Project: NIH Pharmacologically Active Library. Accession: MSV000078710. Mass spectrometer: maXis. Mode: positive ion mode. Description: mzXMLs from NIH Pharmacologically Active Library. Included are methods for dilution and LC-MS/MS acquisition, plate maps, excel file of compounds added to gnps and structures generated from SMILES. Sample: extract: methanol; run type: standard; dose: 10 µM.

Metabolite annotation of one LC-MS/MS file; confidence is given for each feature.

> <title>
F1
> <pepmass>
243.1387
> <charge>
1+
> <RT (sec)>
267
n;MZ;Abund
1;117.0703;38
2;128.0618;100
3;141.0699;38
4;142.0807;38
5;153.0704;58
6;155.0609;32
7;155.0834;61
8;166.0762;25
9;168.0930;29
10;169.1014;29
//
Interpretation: The ion is C16H19O2+. (p = 0.97).
Peak assignments: 117.0703 C9H9+; 141.0699 C11H9+; 153.0704 C12H9+ (loss of C4H10O2); 155.0834 C12H11+ (loss of C4H8O2); 169.1014 C13H13+ (loss of C3H6O2)

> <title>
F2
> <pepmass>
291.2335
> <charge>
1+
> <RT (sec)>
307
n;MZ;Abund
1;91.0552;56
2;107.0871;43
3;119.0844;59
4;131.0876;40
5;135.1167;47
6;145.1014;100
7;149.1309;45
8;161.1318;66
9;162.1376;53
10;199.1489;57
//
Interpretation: The ion is C19H31O2+. (p = 0.93).
Peak assignments: 91.0552 C7H7+; 107.0871 C8H11+; 119.0844 C9H11+; 135.1167 C10H15+; 145.1014 C11H13+; 149.1309 C11H17+; 161.1318 C12H17+

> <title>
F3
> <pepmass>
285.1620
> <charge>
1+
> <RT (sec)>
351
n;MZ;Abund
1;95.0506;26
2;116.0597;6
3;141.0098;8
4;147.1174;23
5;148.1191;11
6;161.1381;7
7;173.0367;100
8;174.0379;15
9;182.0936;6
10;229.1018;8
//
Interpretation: Ion C15H26O3P+, likely [M+H]+ of C15H25O3P; structure open. Class: Benzene and substituted derivatives. (p = 0.93).
Peak assignments: 147.1174 C11H15+; 173.0367 C7H10O3P+

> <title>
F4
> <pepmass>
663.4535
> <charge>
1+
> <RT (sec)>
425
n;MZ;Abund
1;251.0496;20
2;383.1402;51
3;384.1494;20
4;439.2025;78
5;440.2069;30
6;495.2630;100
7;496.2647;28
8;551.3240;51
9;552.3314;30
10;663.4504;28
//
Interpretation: The ion is C42H64O4P+. (p = 0.97).
Peak assignments: 383.1402 C22H24O4P+; 439.2025 C26H32O4P+; 495.2630 C30H40O4P+; 551.3240 C34H48O4P+; 663.4504 precursor
Possible structures for C42H63O4P [M+H]+ (probability): Tris(2,4-di-tert-butylphenyl)phosphate, CC(C)(C)c1ccc(OP(=O)(Oc2ccc(C(C)(C)C)cc2C(C)(C)C)Oc2ccc(C(C)(C)C)cc2C(C)(C)C)c(C(C)(C)C)c1 0.21; tris(2,5-ditert-butylphenyl) phosphate, CC(C)(C)c1ccc(C(C)(C)C)c(OP(=O)(Oc2cc(C(C)(C)C)ccc2C(C)(C)C)Oc2cc(C(C)(C)C)ccc2C(C)(C)C)c1 0.04; tris(2,6-ditert-butylphenyl) phosphate, CC(C)(C)c1cccc(C(C)(C)C)c1OP(=O)(Oc1c(C(C)(C)C)cccc1C(C)(C)C)Oc1c(C(C)(C)C)cccc1C(C)(C)C 0.03; not listed 0.72
